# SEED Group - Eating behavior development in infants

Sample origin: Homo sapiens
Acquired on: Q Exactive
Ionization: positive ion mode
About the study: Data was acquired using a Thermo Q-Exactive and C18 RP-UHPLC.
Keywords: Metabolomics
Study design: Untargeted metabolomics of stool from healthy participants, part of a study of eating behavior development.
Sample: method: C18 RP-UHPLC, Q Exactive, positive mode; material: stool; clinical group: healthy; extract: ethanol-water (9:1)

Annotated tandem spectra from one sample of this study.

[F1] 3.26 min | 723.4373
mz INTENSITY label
73.065 36
87.044 201 C4H7O2+
89.060 999 C4H9O2+ from *CCOCCO
99.044 29
107.070 27
131.070 57 C6H11O3+
133.086 551 C6H13O3+ from *CCOCCOCCO
155.070 33
177.112 110 C8H17O4+ from *CCOCCOCCOCCO
447.345 33
Result: Best structure, with high confidence: HO-PEG16-OH, OCCOCCOCCOCCOCCOCCOCCOCCOCCOCCOCCOCCOCCOCCOCCOCCO (C32H66O17, [M+H]+). Class: Organooxygen compounds.
Structure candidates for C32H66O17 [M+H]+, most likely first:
- HO-PEG16-OH, OCCOCCOCCOCCOCCOCCOCCOCCOCCOCCOCCOCCOCCOCCOCCOCCO, p=95%
- none of these, p=5%

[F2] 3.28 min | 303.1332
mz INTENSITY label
124.076 67 C7H10NO+ loss of C9H9NO3
138.091 38
180.102 241 C10H14NO2+ loss of C6H5NO2
229.133 177 C14H17N2O+ loss of C2H2O3
257.128 999 C15H17N2O2+ loss of CH2O2
258.112 209 C15H16NO3+ loss of CH3NO
258.132 37
259.143 42 C15H19N2O2+ loss of CO2
285.123 98 C16H17N2O3+ loss of H2O
303.134 142 C16H19N2O4+ (precursor)
Result: Ion formula C16H19N2O4+; adduct and structure open.

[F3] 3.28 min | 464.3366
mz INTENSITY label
86.096 22
100.076 40
128.070 125 C6H10NO2+
271.205 37
446.326 999 C27H44NO4+ loss of H2O
447.329 135
464.336 22 C27H46NO5+ (precursor)
Result: C27H46NO5+; most likely C27H45NO5 as [M+H]+. No structure assigned.
Structure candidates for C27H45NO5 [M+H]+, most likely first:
- CC1CCC2N(C1)CC1C(C(O)CC3(O)C1CC1C3CC(O)C3CC(O)CCC31C)C2(C)O, p=18%
- none of these, p=82%

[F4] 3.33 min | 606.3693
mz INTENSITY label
87.044 999 C4H7O2+
89.060 261 C4H9O2+
131.070 40 C6H11O3+
133.086 146 C6H13O3+
177.112 33
219.122 24
Result: C26H56NO14+; most likely C26H52O14 as [M+NH4]+. No structure assigned. Class: Carboxylic acids and derivatives.
Structure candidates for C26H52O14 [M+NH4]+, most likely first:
- CC(=O)OCCOCCOCCOCCOCCOCCOCCOCCOCCOCCOCCOCCO (in silico), p=23%
- none of these, p=77%

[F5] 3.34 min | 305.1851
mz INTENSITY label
95.085 44 C7H11+
108.081 40 C7H10N+ loss of C10H15NO3
124.076 52 C7H10NO+ loss of C10H15NO2
126.091 33
138.091 110 C8H12NO+ loss of C9H13NO2
166.086 167 C9H12NO2+ loss of C8H13NO
180.102 999 C10H14NO2+ loss of C7H11NO
181.105 54
245.164 95 C15H21N2O+ loss of C2H4O2
305.185 57 C17H25N2O3+ (precursor)
Result: Ion formula C17H25N2O3+; adduct and structure open.

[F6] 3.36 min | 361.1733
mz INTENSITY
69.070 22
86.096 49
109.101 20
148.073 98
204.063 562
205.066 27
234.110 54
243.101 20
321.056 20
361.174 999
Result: No confident match or formula.

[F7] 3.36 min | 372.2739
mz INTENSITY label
72.081 407 C4H10N+
81.070 138 C6H9+
86.096 193 C5H12N+
89.060 999
95.085 161 C7H11+
109.101 142 C8H13+
133.086 525
326.269 135 C19H36NO3+ loss of CH2O2
354.264 359 C20H36NO4+ loss of H2O
372.275 817 C20H38NO5+ (precursor)
Result: C20H38NO5+; most likely C20H37NO5 as [M+H]+. No structure assigned.
Structure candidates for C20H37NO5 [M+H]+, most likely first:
- CC1NC(CC(CC=O)CCCCCCCC(O)CC(=O)O)CCC1O, p=6%
- CC1C(O)CCC2CC(C(O)CCCCCCC(O)CC(=O)O)CCN21, p=5%
- CC1NC(C2CCC(CCCCCC(O)CC(=O)O)C(O)C2)CCC1O, p=3%
- CCC1OC(=O)C(C)CCCC(C)(O)CC(C)C(=N)C(C)C(O)C1(C)O, p=3%
- none of these, p=83%

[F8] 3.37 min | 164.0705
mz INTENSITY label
67.054 65 C5H7+ loss of C4H3NO2
91.054 56 C7H7+ loss of C2H3NO2
93.070 56 C7H9+ loss of C2HNO2
100.024 83
109.101 129
119.085 72
136.076 999 C8H10NO+ loss of CO
137.080 55
137.096 270
164.070 262 C9H10NO2+ (precursor)
Result: Ion formula C9H10NO2+; adduct and structure open.

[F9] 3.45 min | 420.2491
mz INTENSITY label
72.081 431 C4H10N+
83.085 130 C6H11+
108.081 196 C7H10N+
168.102 566 C9H14NO2+
194.105 356 C10H14N2O2+•
249.159 430 C14H21N2O2+ loss of C8H13NO3
277.154 329 C15H21N2O3+ loss of C7H13NO2
295.164 392 C15H23N2O4+ loss of C7H11NO
321.180 237 C17H25N2O4+ loss of C5H9NO
420.249 999 C22H34N3O5+ (precursor)
Result: Ion formula C22H34N3O5+; adduct and structure open.

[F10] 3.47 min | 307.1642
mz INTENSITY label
97.065 254 C6H9O+
122.060 588 C7H8NO+ loss of C9H15NO3
138.091 559 C8H12NO+ loss of C8H11NO3
140.107 280 C8H14NO+ loss of C8H9NO3
150.055 894 C8H8NO2+ loss of C8H15NO2
164.070 344 C9H10NO2+ loss of C7H13NO2
244.133 257 C15H18NO2+ loss of CH5NO2
272.128 669 C16H18NO3+ loss of H2O + NH3
289.154 999 C16H21N2O3+ loss of H2O
290.135 323
Result: Ion formula C16H23N2O4+; adduct and structure open.

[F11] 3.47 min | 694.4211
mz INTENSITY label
87.044 999 C4H7O2+
89.060 283 C4H9O2+
131.070 50 C6H11O3+
133.086 159 C6H13O3+
177.112 35
219.123 23
Result: C30H64NO16+; most likely C30H60O16 as [M+NH4]+. No structure assigned. Class: Organooxygen compounds.
Structure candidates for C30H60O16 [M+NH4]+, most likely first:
- CC(=O)OCCOCCOCCOCCOCCOCCOCCOCCOCCOCCOCCOCCOCCOCCO (in silico), p=18%
- none of these, p=82%

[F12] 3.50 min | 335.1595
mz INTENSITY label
138.091 70 C8H12NO+ loss of C9H11NO4
179.118 78 C10H15N2O+ loss of C7H8O4
207.113 485 C11H15N2O2+ loss of C6H8O3
208.120 103 C11H16N2O2+•
229.133 107 C14H17N2O+ loss of C3H6O4
257.128 999 C15H17N2O2+ loss of C2H6O3
258.132 74
285.122 142 C16H17N2O3+ loss of CH6O2
303.133 445 C16H19N2O4+ loss of CH4O
335.164 422
Result: C17H23N2O5+; most likely C17H22N2O5 as [M+H]+. No structure assigned.

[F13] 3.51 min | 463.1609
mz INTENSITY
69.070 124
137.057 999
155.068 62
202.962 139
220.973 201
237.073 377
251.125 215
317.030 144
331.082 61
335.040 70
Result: Unknown.

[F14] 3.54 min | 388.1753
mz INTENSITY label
89.060 116
133.065 999 C9H9O+
177.054 367 C10H9O3+
205.049 375 C11H9O4+ loss of C10H17NO2
238.107 232 C12H16NO4+ loss of C9H10O2
250.107 309 C13H16NO4+ loss of C8H10O2
297.111 138 C18H17O4+ loss of C3H9NO2
325.106 106 C19H17O5+ loss of C2H9NO
370.165 253 C21H24NO5+ loss of H2O
388.175 114 C21H26NO6+ (precursor)
Result: Tentative composition C21H26NO6+.

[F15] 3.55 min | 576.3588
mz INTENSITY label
57.034 34
87.044 24
89.060 197 C4H9O2+
101.060 999 C5H9O2+
102.063 27
133.086 115 C6H13O3+
145.086 26
177.112 31
Result: C25H54NO13+; most likely C25H50O13 as [M+NH4]+. No structure assigned.
Structure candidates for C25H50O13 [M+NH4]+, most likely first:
- COC(=O)CCCOCCOCCOCCOCCOCCOCCOCCOCCOCCOCCO (in silico), p=7%
- CCOC(=O)CCOCCOCCOCCOCCOCCOCCOCCOCCOCCOCCO, p=5%
- COCCOCCOCCOCCOCCOCCOCCOCCOCCOCCOCCC(=O)OC, p=3%
- none of these, p=85%

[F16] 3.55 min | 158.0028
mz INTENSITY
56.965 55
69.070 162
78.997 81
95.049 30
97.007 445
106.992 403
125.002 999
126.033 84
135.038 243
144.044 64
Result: Not annotated.

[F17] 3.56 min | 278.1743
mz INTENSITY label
95.085 21
119.073 29
120.081 150 C8H10N+ loss of C8H14O3
130.065 36
214.159 94 C15H20N+ loss of CH2O2 + H2O
232.169 999 C15H22NO+ loss of CH2O2
233.173 84
251.059 162
269.069 47
278.174 136 C16H24NO3+ (precursor)
Result: C16H24NO3+; most likely C16H23NO3 as [M+H]+. No structure assigned. Class: Carboxylic acids and derivatives.
Structure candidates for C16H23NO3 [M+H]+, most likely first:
- CCCCCC(=O)CNC(Cc1ccccc1)C(=O)O (in silico), p=18%
- none of these, p=82%

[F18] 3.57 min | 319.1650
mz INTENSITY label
124.076 60 C7H10NO+ loss of C10H13NO3
148.075 999 C9H10NO+ loss of C8H13NO3
149.080 46
166.086 962 C9H12NO2+ loss of C8H11NO2
167.090 45
176.070 46 C10H10NO2+ loss of C7H13NO2
194.081 620 C10H12NO3+ loss of C7H11NO
251.059 58
273.159 253 C16H21N2O2+ loss of CH2O2
301.154 125 C17H21N2O3+ loss of H2O
Result: Ion formula C17H23N2O4+; adduct and structure open.

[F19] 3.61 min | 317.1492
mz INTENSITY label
152.071 82 C8H10NO2+ loss of C9H11NO2
179.106 69 C11H15O2+ loss of C6H6N2O2
229.133 999 C14H17N2O+ loss of C3H4O3
230.137 66
255.149 119 C16H19N2O+ loss of CH2O3
257.128 435 C15H17N2O2+ loss of C2H4O2
271.144 439 C16H19N2O2+ loss of CH2O2
289.154 515 C16H21N2O3+ loss of CO
299.138 283 C17H19N2O3+ loss of H2O
317.150 93 C17H21N2O4+ (precursor)
Result: C17H21N2O4+; most likely C17H20N2O4 as [M+H]+. No structure assigned. Class: Tetrapyrroles and derivatives.
Structure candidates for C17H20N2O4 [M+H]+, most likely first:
- CCC1=C(C)C(=O)NC1=Cc1[nH]c(C=O)c(CCC(=O)O)c1C (in silico), p=11%
- CCC1=C(C)C(=Cc2[nH]c(C=O)c(CCC(=O)O)c2C)NC1=O (in silico), p=5%
- none of these, p=84%

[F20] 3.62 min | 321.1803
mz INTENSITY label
83.086 252 C6H11+
108.081 535 C7H10N+
126.091 512 C7H12NO+ loss of C10H13NO3
136.076 141 C8H10NO+ loss of C9H15NO3
150.091 636 C9H12NO+ loss of C8H13NO3
168.102 999 C9H14NO2+ loss of C8H11NO2
178.086 436 C10H12NO2+ loss of C7H13NO2
196.097 195 C10H14NO3+ loss of C7H11NO
275.175 284 C16H23N2O2+ loss of CH2O2
303.169 196 C17H23N2O3+ loss of H2O
Result: C17H25N2O4+; most likely C17H24N2O4 as [M+H]+. No structure assigned.

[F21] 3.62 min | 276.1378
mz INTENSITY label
81.070 11 C6H9+ loss of C13H9NO
83.086 8 C6H11+ loss of C13H7NO
95.085 12 C7H11+ loss of C12H7NO
150.091 26 C9H12NO+ loss of C10H6
155.143 8
230.157 9
232.112 170 C17H14N+ loss of C2H4O
233.115 13
234.951 29
276.138 999 C19H18NO+ (precursor)
Result: Tentative composition C19H18NO+.

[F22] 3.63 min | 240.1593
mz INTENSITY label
84.960 336
89.060 866
133.086 314
152.107 251 C9H14NO+ loss of C4H8O2
159.117 431 C12H15+ loss of CH7NO3
163.075 514 C10H11O2+ loss of C3H11NO
178.065 339
194.117 364 C11H16NO2+ loss of C2H6O
198.112 753 C10H16NO3+ loss of C3H6
205.122 999 C13H17O2+ loss of H2O + NH3
Result: Ion formula C13H22NO3+; adduct and structure open.

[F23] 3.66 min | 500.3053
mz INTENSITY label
83.086 80 C6H11+
89.060 281 C4H9O2+
133.086 145 C6H13O3+
183.102 58 C10H15O3+
201.112 999 C10H17O4+
202.115 53
245.138 189 C12H21O5+
289.164 98
465.269 58 C22H41O10+ loss of H2O + NH3
500.301 65 C22H46NO11+ (precursor)
Result: C22H46NO11+; most likely C22H42O11 as [M+NH4]+. No structure assigned.

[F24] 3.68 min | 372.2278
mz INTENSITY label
83.086 129 C6H11+
89.060 283
110.071 749 C5H8N3+
119.086 328 C9H11+
126.091 347 C7H12NO+
130.065 212 C9H8N+
133.086 149
156.077 999 C6H10N3O2+
355.263 91
372.228 533 C21H30N3O3+ (precursor)
Result: C21H29N3O3, seen as [M+H]+: FA 15:4 amide of histidine. Double-bond position and branching are not determined. Compound class: N-acyl amide.

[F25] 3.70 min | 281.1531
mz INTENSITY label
107.049 999 C7H7O+ loss of C12H14O
121.065 64 C8H9O+ loss of C11H12O
133.065 596 C9H9O+ loss of C10H12O
145.065 51 C10H9O+ loss of C9H12O
147.080 318 C10H11O+ loss of C9H10O
161.096 91 C11H13O+ loss of C8H8O
187.112 355 C13H15O+ loss of C6H6O
234.951 54
257.967 38
281.156 55 C19H21O2+ (precursor)
Result: Ion formula C19H21O2+; adduct and structure open.

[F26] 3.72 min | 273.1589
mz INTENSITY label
108.081 73 C7H10N+ loss of C9H11NO2
135.080 72 C9H11O+ loss of C7H10N2O
136.076 100 C8H10NO+ loss of C8H11NO
138.091 76 C8H12NO+ loss of C8H9NO
228.138 107 C15H18NO+ loss of CH3NO
240.126 78 C15H16N2O+•
245.165 124 C15H21N2O+ loss of CO
255.149 207 C16H19N2O+ loss of H2O
256.132 79 C16H18NO2+ loss of NH3
273.160 999 C16H21N2O2+ (precursor)
Result: Tentative composition C16H21N2O2+.
Structure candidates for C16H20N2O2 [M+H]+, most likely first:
- C1CCc2onc(-c3noc4c3CCCCC4)c2CC1, p=14%
- none of these, p=86%

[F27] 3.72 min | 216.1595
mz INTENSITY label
57.070 146 C4H9+ loss of C7H13NO3
69.070 24 C5H9+ loss of C6H13NO3
85.065 113 C5H9O+ loss of C6H13NO2
86.096 999 C5H12N+ loss of C6H10O3
87.100 24
132.102 392 C6H14NO2+ loss of C5H8O
170.154 61 C10H20NO+ loss of CH2O2
Result: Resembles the [M+H]+ spectrum of Leu-C7:0 (CCCCCCC(=O)NC(CC(C)C)C(=O)O, m/z 244.1907); the precursor differs by -C2H4. Formula C11H21NO3, [M+H]+.

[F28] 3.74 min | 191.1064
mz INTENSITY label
56.965 27
91.054 61 C7H7+ loss of C5H8O2
107.049 169 C7H7O+ loss of C5H8O
117.070 586 C9H9+ loss of C3H6O2
118.077 41
119.085 52 C9H11+ loss of C3H4O2
145.101 999 C11H13+ loss of CH2O2
146.104 60
163.075 347 C10H11O2+ loss of C2H4
191.106 332 C12H15O2+ (precursor)
Result: Ion formula C12H15O2+; adduct and structure open. Possibly formed in the source.

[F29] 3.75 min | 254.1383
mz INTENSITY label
145.101 180 C11H13+ loss of C2H7NO4
163.075 291 C10H11O2+ loss of C3H9NO2
173.096 105 C12H13O+ loss of CH7NO3
191.107 999 C12H15O2+ loss of CH5NO2
192.110 57
219.102 955 C13H15O3+ loss of H2O + NH3
220.105 65
254.138 313 C13H20NO4+ (precursor)
Result: Best structure, with high confidence: Ibuprofen carboxy acid, CC(Cc1ccc(C(C)C(=O)O)cc1)C(=O)O (C13H16O4, [M+NH4]+). Class: Phenylpropanoic acids.
Structure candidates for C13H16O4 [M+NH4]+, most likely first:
- Ibuprofen carboxy acid, CC(Cc1ccc(C(C)C(=O)O)cc1)C(=O)O, p=92%
- none of these, p=8%

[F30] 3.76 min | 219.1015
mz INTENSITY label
107.049 63 C7H7O+ loss of C6H8O2
117.070 49 C9H9+ loss of C4H6O3
145.101 410 C11H13+ loss of C2H2O3
155.085 216 C12H11+ loss of CH2O2 + H2O
163.075 626 C10H11O2+ loss of C3H4O
164.079 28
173.096 630 C12H13O+ loss of CH2O2
174.099 36
191.106 359 C12H15O2+ loss of CO
219.102 999 C13H15O3+ (precursor)
Result: Ion formula C13H15O3+; adduct and structure open. Class: Phenylpropanoic acids.

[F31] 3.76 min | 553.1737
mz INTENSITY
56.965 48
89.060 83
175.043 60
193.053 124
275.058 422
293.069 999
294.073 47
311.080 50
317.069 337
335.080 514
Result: No annotation.

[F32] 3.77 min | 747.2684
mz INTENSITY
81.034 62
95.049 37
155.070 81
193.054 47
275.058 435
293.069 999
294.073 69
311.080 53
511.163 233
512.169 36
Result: Not annotated.

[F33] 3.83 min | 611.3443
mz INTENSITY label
83.086 114 C6H11+
180.102 194 C10H14NO2+
285.159 110 C17H21N2O2+
301.154 356 C17H21N2O3+
329.148 123 C18H21N2O4+
343.165 349 C19H23N2O4+
344.173 999 C19H24N2O4+•
468.249 937 C26H34N3O5+ loss of C7H13NO2
469.253 130
593.333 469 C33H45N4O6+ loss of H2O
Result: C33H47N4O7+; most likely C33H46N4O7 as [M+H]+. No structure assigned. Class: Tetrapyrroles and derivatives.

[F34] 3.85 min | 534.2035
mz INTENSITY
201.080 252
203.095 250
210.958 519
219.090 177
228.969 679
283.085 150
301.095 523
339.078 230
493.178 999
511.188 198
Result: Unassigned.

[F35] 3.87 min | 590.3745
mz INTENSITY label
59.050 23
71.049 39
87.044 29
89.060 218 C4H9O2+
115.075 999 C6H11O2+
133.086 116 C6H13O3+
159.102 25
177.112 27
Result: C26H56NO13+; most likely C26H52O13 as [M+NH4]+. No structure assigned.
Structure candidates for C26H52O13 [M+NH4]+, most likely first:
- CCCC(=O)OCCOCCOCCOCCOCCOCCOCCOCCOCCOCCOCCO, p=34%
- C=COCCOCCOCCOCCOCCOCCOCCOCCOCCOCCOCCOCCO, p=9%
- CC(C)C(=O)OCCOCCOCCOCCOCCOCCOCCOCCOCCOCCOCCO (in silico), p=4%
- none of these, p=53%

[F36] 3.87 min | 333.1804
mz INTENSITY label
120.081 60 C8H10N+
162.091 60 C10H12NO+ loss of C8H13NO3
243.149 60 C15H19N2O+ loss of C3H6O3
245.128 83 C14H17N2O2+ loss of C4H8O2
257.165 999 C16H21N2O+ loss of C2H4O3
258.168 72
260.151 61
301.154 268 C17H21N2O3+ loss of CH4O
302.161 111 C17H22N2O3+•
333.180 444 C18H25N2O4+ (precursor)
Result: C18H25N2O4+; most likely C18H24N2O4 as [M+H]+. No structure assigned.

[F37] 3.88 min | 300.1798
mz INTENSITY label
107.085 492 C8H11+ loss of C7H15NO5
139.075 999 C8H11O2+ loss of C7H15NO3
183.117 277 C14H15+ loss of CH11NO5
191.106 173 C12H15O2+ loss of C3H11NO3
191.143 254 C13H19O+ loss of C2H7NO4
201.127 668 C14H17O+ loss of CH9NO4
219.138 711 C14H19O2+ loss of CH7NO3
237.148 168 C14H21O3+ loss of CH5NO2
247.132 628 C15H19O3+ loss of 2 H2O + NH3
265.143 414 C15H21O4+ loss of H2O + NH3
Result: C15H26NO5+; most likely C15H22O5 as [M+NH4]+. No structure assigned.

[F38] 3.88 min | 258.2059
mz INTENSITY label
55.055 21
72.081 63 C4H10N+ loss of C10H18O3
81.070 24
95.085 22
194.190 80 C13H24N+ loss of CH2O2 + H2O
212.201 999 C13H26NO+ loss of CH2O2
213.204 80
234.951 174
240.195 29
258.206 154 C14H28NO3+ (precursor)
Result: C14H28NO3+; most likely C14H27NO3 as [M+H]+. No structure assigned. Class: Carboxylic acids and derivatives.
